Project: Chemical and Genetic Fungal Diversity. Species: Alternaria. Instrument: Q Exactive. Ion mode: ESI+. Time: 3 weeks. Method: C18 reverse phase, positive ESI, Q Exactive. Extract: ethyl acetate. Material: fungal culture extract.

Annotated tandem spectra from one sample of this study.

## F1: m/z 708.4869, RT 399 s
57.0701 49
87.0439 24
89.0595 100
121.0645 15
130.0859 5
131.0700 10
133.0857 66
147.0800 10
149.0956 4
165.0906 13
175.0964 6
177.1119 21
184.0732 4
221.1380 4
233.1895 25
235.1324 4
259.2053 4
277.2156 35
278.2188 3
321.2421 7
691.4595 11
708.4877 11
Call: The ion is C36H70NO12+. Class: Benzene and substituted derivatives.
Annotated peaks: 57.0701 = C4H9+ | 87.0439 = C4H7O2+ | 89.0595 = C4H9O2+ | 121.0645 = C8H9O+ | 131.0700 = C6H11O3+ | 133.0857 = C6H13O3+ | 147.0800 = C10H11O+ | 165.0906 = C10H13O2+ | 175.0964 = C8H15O4+ | 177.1119 = C8H17O4+ | 221.1380 = C10H21O5+ | 233.1895 = C16H25O+ | 259.2053 = C18H27O+ | 277.2156 = C18H29O2+ | 321.2421 = C20H33O3+ | 691.4595 = C36H67O12+ (loss of NH3) | 708.4877 = C36H70NO12+ precursor

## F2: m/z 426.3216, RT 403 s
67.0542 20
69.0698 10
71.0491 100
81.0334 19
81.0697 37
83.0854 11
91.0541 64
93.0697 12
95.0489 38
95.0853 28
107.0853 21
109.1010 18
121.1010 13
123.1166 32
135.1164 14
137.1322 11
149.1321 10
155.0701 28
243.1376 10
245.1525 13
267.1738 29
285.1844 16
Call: C24H44NO5+; most likely C24H40O5 as [M+NH4]+. No structure assigned.
Annotated peaks: 67.0542 = C5H7+ | 69.0698 = C5H9+ | 71.0491 = C4H7O+ | 81.0334 = C5H5O+ | 81.0697 = C6H9+ | 83.0854 = C6H11+ | 91.0541 = C7H7+ | 93.0697 = C7H9+ | 95.0489 = C6H7O+ | 95.0853 = C7H11+ | 107.0853 = C8H11+ | 109.1010 = C8H13+ | 121.1010 = C9H13+ | 123.1166 = C9H15+ | 135.1164 = C10H15+ | 137.1322 = C10H17+ | 149.1321 = C11H17+ | 155.0701 = C8H11O3+

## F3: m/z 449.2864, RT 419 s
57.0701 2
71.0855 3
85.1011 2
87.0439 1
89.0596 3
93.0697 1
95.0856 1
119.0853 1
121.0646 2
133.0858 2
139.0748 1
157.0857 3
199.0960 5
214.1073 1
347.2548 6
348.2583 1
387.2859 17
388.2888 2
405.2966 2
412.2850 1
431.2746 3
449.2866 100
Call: C24H42NaO6+; most likely C24H42O6 as [M+Na]+. No structure assigned.
Annotated peaks: 57.0701 = C4H9+ | 71.0855 = C5H11+ | 85.1011 = C6H13+ | 87.0439 = C4H7O2+ | 93.0697 = C7H9+ | 95.0856 = C7H11+ | 119.0853 = C9H11+ | 121.0646 = C8H9O+ | 139.0748 = C8H11O2+ | 157.0857 = C8H13O3+ | 199.0960 = C10H15O4+ | 347.2548 = C20H36NaO3+ (loss of C4H6O3) | 387.2859 = C23H40NaO3+ (loss of CH2O3) | 405.2966 = C23H42NaO4+ (loss of CO2) | 431.2746 = C24H40NaO5+ (loss of H2O) | 449.2866 = C24H42NaO6+ precursor

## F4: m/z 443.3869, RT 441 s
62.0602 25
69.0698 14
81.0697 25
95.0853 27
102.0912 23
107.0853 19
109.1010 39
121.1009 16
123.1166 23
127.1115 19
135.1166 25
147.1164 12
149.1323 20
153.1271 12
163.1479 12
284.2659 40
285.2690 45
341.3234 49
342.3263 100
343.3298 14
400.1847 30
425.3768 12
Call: The ion is C30H51O2+.
Annotated peaks: 69.0698 = C5H9+ | 81.0697 = C6H9+ | 95.0853 = C7H11+ | 107.0853 = C8H11+ | 109.1010 = C8H13+ | 121.1009 = C9H13+ | 123.1166 = C9H15+ | 127.1115 = C8H15O+ | 135.1166 = C10H15+ | 147.1164 = C11H15+ | 149.1323 = C11H17+ | 153.1271 = C10H17O+ | 163.1479 = C12H19+ | 342.3263 = C25H42+• | 425.3768 = C30H49O+ (loss of H2O)
Chance of each structure for C30H50O2 [M+H]+: Betulin, C=C(C)C1CCC2(CO)CCC3(C)C(CCC4C5(C)CCC(O)C(C)(C)C5CCC43C)C12 (0.06) | Dipterocarpol, CC(C)=CCCC(C)(O)C1CCC2(C)C1CCC1C3(C)CCC(=O)C(C)(C)C3CCC12C (0.05) | Cycloart-25-ene-3|A,24-diol, C=C(C)C(O)CCC(C)C1CCC2(C)C3CCC4C(C)(C)C(O)CCC45CC35CCC12C (0.04) | none of these (0.85)

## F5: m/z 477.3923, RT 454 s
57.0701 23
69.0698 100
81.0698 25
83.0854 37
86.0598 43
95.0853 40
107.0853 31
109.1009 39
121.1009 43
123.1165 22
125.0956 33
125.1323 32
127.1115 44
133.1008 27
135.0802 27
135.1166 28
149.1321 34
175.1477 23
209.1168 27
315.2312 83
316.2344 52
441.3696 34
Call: C30H53O4+; most likely C30H52O4 as [M+H]+. No structure assigned.
Annotated peaks: 57.0701 = C4H9+ | 69.0698 = C5H9+ | 81.0698 = C6H9+ | 83.0854 = C6H11+ | 95.0853 = C7H11+ | 107.0853 = C8H11+ | 109.1009 = C8H13+ | 121.1009 = C9H13+ | 123.1165 = C9H15+ | 125.0956 = C8H13O+ | 125.1323 = C9H17+ | 127.1115 = C8H15O+ | 133.1008 = C10H13+ | 135.0802 = C9H11O+ | 135.1166 = C10H15+ | 149.1321 = C11H17+ | 175.1477 = C13H19+ | 209.1168 = C12H17O3+

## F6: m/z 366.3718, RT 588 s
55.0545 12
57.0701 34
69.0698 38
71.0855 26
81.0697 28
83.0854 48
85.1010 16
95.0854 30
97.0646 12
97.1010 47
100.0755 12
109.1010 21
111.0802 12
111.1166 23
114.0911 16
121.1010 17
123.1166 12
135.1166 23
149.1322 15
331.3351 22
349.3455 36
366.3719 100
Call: The ion is C24H48NO+. Class: Fatty Acyls.
Annotated peaks: 55.0545 = C4H7+ | 57.0701 = C4H9+ | 69.0698 = C5H9+ | 71.0855 = C5H11+ | 81.0697 = C6H9+ | 83.0854 = C6H11+ | 85.1010 = C6H13+ | 95.0854 = C7H11+ | 97.0646 = C6H9O+ | 97.1010 = C7H13+ | 100.0755 = C5H10NO+ | 109.1010 = C8H13+ | 111.0802 = C7H11O+ | 111.1166 = C8H15+ | 114.0911 = C6H12NO+ | 121.1010 = C9H13+ | 123.1166 = C9H15+ | 135.1166 = C10H15+ | 149.1322 = C11H17+ | 331.3351 = C24H43+ (loss of H2O + NH3) | 349.3455 = C24H45O+ (loss of NH3) | 366.3719 = C24H48NO+ precursor

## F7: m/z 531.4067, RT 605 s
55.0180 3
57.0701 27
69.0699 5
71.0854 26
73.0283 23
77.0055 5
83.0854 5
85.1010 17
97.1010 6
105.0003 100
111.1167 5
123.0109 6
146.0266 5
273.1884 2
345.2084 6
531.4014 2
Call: The ion is C30H59O5S+. Class: Carboxylic acids and derivatives.
Annotated peaks: 57.0701 = C4H9+ | 69.0699 = C5H9+ | 71.0854 = C5H11+ | 73.0283 = C3H5O2+ | 77.0055 = C2H5OS+ | 83.0854 = C6H11+ | 85.1010 = C6H13+ | 97.1010 = C7H13+ | 105.0003 = C3H5O2S+ | 111.1167 = C8H15+ | 123.0109 = C3H7O3S+ | 345.2084 = C18H33O4S+ (loss of C12H26O) | 531.4014 = C30H59O5S+ precursor

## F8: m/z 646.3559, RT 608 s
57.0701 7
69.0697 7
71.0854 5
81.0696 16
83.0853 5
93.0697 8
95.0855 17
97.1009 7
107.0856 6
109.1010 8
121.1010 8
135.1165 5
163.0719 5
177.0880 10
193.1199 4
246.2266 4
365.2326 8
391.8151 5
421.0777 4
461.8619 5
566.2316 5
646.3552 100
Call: C31H53KN5O7+; most likely C31H53N5O7 as [M+K]+. No structure assigned. Class: Peptidomimetics. This ion alone may not settle the call.
Annotated peaks: 57.0701 = C4H9+ | 69.0697 = C5H9+ | 71.0854 = C5H11+ | 81.0696 = C6H9+ | 83.0853 = C6H11+ | 93.0697 = C7H9+ | 95.0855 = C7H11+ | 97.1009 = C7H13+ | 107.0856 = C8H11+ | 109.1010 = C8H13+ | 121.1010 = C9H13+ | 135.1165 = C10H15+ | 163.0719 = C5H11N2O4+ | 193.1199 = C10H15N3O+• | 365.2326 = C21H33O5+ | 646.3552 = C31H53KN5O7+ precursor

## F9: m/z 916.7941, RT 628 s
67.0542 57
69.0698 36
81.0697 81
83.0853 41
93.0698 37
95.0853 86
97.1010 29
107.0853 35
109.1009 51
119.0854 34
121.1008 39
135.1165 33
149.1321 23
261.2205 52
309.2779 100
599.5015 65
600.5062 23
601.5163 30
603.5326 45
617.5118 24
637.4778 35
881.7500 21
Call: The ion is C57H106NO7+. Class: Glycerolipids.
Annotated peaks: 67.0542 = C5H7+ | 69.0698 = C5H9+ | 81.0697 = C6H9+ | 83.0853 = C6H11+ | 93.0698 = C7H9+ | 95.0853 = C7H11+ | 97.1010 = C7H13+ | 107.0853 = C8H11+ | 109.1009 = C8H13+ | 119.0854 = C9H11+ | 121.1008 = C9H13+ | 135.1165 = C10H15+ | 149.1321 = C11H17+ | 261.2205 = C18H29O+ | 309.2779 = C20H37O2+ | 599.5015 = C39H67O4+ | 601.5163 = C39H69O4+ | 603.5326 = C39H71O4+ | 617.5118 = C39H69O5+

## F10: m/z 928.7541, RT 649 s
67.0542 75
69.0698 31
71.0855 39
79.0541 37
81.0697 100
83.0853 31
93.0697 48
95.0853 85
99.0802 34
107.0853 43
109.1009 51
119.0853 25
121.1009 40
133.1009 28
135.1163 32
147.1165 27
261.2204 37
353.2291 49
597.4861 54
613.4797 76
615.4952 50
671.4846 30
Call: The ion is C55H103NNaO8+. This ion alone may not settle the call.
Annotated peaks: 67.0542 = C5H7+ | 69.0698 = C5H9+ | 71.0855 = C5H11+ | 79.0541 = C6H7+ | 81.0697 = C6H9+ | 83.0853 = C6H11+ | 93.0697 = C7H9+ | 95.0853 = C7H11+ | 99.0802 = C6H11O+ | 107.0853 = C8H11+ | 109.1009 = C8H13+ | 119.0853 = C9H11+ | 121.1009 = C9H13+ | 133.1009 = C10H13+ | 135.1163 = C10H15+ | 147.1165 = C11H15+ | 261.2204 = C18H29O+ | 353.2291 = C18H34NaO5+ | 597.4861 = C37H66NaO4+ | 613.4797 = C37H66NaO5+ | 671.4846 = C39H68NaO7+
